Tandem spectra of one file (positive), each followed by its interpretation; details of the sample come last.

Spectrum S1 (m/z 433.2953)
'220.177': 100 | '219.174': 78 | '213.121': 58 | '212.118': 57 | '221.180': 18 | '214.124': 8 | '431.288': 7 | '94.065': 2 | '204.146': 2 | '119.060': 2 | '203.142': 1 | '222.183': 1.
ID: Not annotated. tR 44.7 min.

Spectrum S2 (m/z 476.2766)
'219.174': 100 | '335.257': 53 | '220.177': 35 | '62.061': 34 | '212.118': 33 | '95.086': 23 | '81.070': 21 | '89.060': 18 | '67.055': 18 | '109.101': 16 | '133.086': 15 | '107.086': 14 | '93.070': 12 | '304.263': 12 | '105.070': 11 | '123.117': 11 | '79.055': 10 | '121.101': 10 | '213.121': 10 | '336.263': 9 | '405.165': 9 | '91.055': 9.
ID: LPE 18:3, C23H42NO7P, [M+H]+; lysophosphatidylethanolamine by its class-specific fragments. tR 44.7 min.
Assigned peaks: 62.061 C2H8NO+; 67.055 C5H7+; 79.055 C6H7+; 81.070 C6H9+; 89.060 C4H9O2+; 91.055 C7H7+; 93.070 C7H9+; 95.086 C7H11+; 105.070 C8H9+; 107.086 C8H11+; 109.101 C8H13+; 121.101 C9H13+; 123.117 C9H15+; 133.086 C6H13O3+; 219.174 C15H23O+; 304.263 C20H34NO+

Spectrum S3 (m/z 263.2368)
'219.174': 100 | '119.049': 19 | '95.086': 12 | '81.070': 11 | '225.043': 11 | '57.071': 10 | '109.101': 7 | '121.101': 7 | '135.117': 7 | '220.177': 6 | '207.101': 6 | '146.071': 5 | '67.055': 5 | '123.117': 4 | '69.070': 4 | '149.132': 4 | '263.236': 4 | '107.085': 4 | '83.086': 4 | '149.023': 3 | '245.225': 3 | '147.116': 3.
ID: Ion formula C18H31O+; adduct and structure open. Estimated probability 1.00. tR 44.8 min.
Assigned peaks: 57.071 C4H9+; 67.055 C5H7+; 69.070 C5H9+; 81.070 C6H9+; 95.086 C7H11+; 107.085 C8H11+; 109.101 C8H13+; 121.101 C9H13+; 123.117 C9H15+; 135.117 C10H15+; 149.132 C11H17+; 219.174 C15H23O+ (C3H8 lost); 263.236 C18H31O+ precursor

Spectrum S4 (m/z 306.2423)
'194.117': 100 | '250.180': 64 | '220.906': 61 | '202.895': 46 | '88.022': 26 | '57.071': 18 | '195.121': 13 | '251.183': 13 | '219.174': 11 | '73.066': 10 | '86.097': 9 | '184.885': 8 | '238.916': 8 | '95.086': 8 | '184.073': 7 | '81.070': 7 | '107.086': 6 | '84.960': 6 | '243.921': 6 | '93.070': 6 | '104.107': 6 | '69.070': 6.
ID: Ion formula C19H32NO2+; adduct and structure open. Estimated probability 0.96. tR 44.9 min.
Assigned peaks: 57.071 C4H9+; 69.070 C5H9+; 73.066 C4H9O+; 81.070 C6H9+; 86.097 C5H12N+; 93.070 C7H9+; 95.086 C7H11+; 104.107 C5H14NO+; 107.086 C8H11+; 194.117 C11H16NO2+; 219.174 C15H23O+ (C4H9NO lost); 250.180 C15H24NO2+ (C4H8 lost)

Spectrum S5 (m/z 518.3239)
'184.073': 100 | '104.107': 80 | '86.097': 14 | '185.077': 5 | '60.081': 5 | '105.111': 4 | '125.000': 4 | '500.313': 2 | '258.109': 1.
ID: [M+H]+ of LPC 18:3, C26H48NO7P (rule-based lipid annotation). Double-bond position and branching are not determined. tR 45.0 min.
Assigned peaks: 60.081 C3H10N+; 86.097 C5H12N+; 104.107 C5H14NO+; 184.073 C5H15NO4P+

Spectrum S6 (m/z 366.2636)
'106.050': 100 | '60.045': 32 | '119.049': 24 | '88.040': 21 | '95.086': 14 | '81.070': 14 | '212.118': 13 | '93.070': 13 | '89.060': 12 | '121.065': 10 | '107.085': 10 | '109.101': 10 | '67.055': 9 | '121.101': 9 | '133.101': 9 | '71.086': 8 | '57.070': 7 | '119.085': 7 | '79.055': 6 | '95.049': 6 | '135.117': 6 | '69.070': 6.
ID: C21H36NO4+; most likely C21H35NO4 as [M+H]+. No structure assigned. Likely class: Carboxylic acids and derivatives. Estimated probability 0.92. tR 45.0 min.
Assigned peaks: 57.070 C4H9+; 60.045 C2H6NO+; 67.055 C5H7+; 69.070 C5H9+; 71.086 C5H11+; 79.055 C6H7+; 81.070 C6H9+; 88.040 C3H6NO2+; 93.070 C7H9+; 95.049 C6H7O+; 95.086 C7H11+; 106.050 C3H8NO3+; 107.085 C8H11+; 109.101 C8H13+; 119.049 C8H7O+; 119.085 C9H11+; 121.065 C8H9O+; 121.101 C9H13+; 133.101 C10H13+; 135.117 C10H15+

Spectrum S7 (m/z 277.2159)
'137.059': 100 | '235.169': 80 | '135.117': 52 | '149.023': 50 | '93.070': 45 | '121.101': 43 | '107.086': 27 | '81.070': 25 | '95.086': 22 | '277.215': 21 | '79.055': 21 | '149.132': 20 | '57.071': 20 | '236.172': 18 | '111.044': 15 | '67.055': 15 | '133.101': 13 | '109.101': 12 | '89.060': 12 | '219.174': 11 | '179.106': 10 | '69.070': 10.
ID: Ion formula C18H29O2+; adduct and structure open. Estimated probability 1.00. tR 45.1 min.
Assigned peaks: 57.071 C4H9+; 67.055 C5H7+; 69.070 C5H9+; 79.055 C6H7+; 81.070 C6H9+; 93.070 C7H9+; 95.086 C7H11+; 107.086 C8H11+; 109.101 C8H13+; 111.044 C6H7O2+; 121.101 C9H13+; 133.101 C10H13+; 135.117 C10H15+; 137.059 C8H9O2+; 149.132 C11H17+; 179.106 C11H15O2+ (C7H14 lost); 219.174 C15H23O+ (C3H6O lost); 235.169 C15H23O2+ (C3H6 lost); 277.215 C18H29O2+ precursor

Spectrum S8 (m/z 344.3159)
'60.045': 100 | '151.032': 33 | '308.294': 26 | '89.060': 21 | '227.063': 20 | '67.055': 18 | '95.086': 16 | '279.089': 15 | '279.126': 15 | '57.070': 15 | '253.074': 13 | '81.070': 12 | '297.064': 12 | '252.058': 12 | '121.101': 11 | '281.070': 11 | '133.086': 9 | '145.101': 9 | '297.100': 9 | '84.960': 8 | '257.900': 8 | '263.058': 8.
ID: Ion formula C20H42NO3+; adduct and structure open. Estimated probability 0.97. tR 45.2 min.
Assigned peaks: 57.070 C4H9+; 60.045 C2H6NO+; 67.055 C5H7+; 81.070 C6H9+; 95.086 C7H11+; 121.101 C9H13+; 145.101 C11H13+; 308.294 C20H38NO+ (2 H2O lost)

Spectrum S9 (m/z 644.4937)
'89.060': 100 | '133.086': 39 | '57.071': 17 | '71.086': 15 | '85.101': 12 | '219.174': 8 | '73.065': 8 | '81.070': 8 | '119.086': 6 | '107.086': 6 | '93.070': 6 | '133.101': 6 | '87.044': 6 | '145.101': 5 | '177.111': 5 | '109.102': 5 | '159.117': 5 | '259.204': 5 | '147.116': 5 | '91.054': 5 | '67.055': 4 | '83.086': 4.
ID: C32H70NO11+; most likely C32H66O11 as [M+NH4]+. No structure assigned. Likely class: Organooxygen compounds. Estimated probability 0.94. tR 45.3 min.
Assigned peaks: 57.071 C4H9+; 67.055 C5H7+; 71.086 C5H11+; 73.065 C4H9O+; 81.070 C6H9+; 83.086 C6H11+; 85.101 C6H13+; 87.044 C4H7O2+; 89.060 C4H9O2+; 91.054 C7H7+; 93.070 C7H9+; 107.086 C8H11+; 109.102 C8H13+; 119.086 C9H11+; 133.086 C6H13O3+; 133.101 C10H13+; 145.101 C11H13+; 147.116 C11H15+; 159.117 C12H15+; 177.111 C8H17O4+
Ranked candidates for C32H66O11 [M+NH4]+: 53% CCCCCCCCCCCCOCCOCCOCCOCCOCCOCCOCCOCCOCCOCCO; 47% none of these

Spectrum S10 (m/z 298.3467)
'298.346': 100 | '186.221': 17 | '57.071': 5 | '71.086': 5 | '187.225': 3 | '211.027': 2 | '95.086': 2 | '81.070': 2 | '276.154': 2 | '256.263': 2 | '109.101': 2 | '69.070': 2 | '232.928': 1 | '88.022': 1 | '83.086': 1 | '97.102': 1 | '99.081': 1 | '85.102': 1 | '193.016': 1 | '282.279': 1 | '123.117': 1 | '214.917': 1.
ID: Ion formula C20H44N+; adduct and structure open. Estimated probability 0.99. tR 45.6 min.
Assigned peaks: 57.071 C4H9+; 69.070 C5H9+; 71.086 C5H11+; 83.086 C6H11+; 85.102 C6H13+; 97.102 C7H13+; 186.221 C12H28N+; 298.346 C20H44N+ precursor

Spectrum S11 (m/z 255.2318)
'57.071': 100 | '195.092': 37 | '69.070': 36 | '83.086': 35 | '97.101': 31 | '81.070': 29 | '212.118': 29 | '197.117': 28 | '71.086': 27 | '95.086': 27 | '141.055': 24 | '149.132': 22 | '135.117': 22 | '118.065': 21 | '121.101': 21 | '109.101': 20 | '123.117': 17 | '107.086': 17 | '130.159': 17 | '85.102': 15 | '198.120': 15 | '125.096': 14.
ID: Ion formula C16H31O2+; adduct and structure open. Likely class: Fatty Acyls. Estimated probability 1.00. tR 45.7 min.
Assigned peaks: 57.071 C4H9+; 69.070 C5H9+; 71.086 C5H11+; 81.070 C6H9+; 83.086 C6H11+; 85.102 C6H13+; 95.086 C7H11+; 97.101 C7H13+; 107.086 C8H11+; 109.101 C8H13+; 121.101 C9H13+; 123.117 C9H15+; 125.096 C8H13O+; 135.117 C10H15+

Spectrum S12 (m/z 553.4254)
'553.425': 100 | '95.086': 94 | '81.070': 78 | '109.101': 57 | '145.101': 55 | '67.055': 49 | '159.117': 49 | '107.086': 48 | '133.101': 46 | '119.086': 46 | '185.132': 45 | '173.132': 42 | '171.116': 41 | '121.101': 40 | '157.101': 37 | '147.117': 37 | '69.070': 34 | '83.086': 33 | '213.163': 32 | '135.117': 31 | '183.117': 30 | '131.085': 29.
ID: Ion formula probably C36H57O4+. Estimated probability 0.52. tR 45.7 min.
Assigned peaks: 67.055 C5H7+; 69.070 C5H9+; 81.070 C6H9+; 83.086 C6H11+; 95.086 C7H11+; 107.086 C8H11+; 109.101 C8H13+; 119.086 C9H11+; 121.101 C9H13+; 131.085 C10H11+; 133.101 C10H13+; 135.117 C10H15+; 145.101 C11H13+; 147.117 C11H15+; 157.101 C12H13+; 159.117 C12H15+; 171.116 C13H15+; 173.132 C13H17+; 183.117 C14H15+; 185.132 C14H17+; 553.425 C36H57O4+ precursor

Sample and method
Species: Nelumbo nucifera
Acquired on: Q Exactive
Study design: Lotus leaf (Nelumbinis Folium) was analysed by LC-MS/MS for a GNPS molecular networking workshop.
Sample metadata: material: leaf; method: Q Exactive
Data set: Workshop molecular network
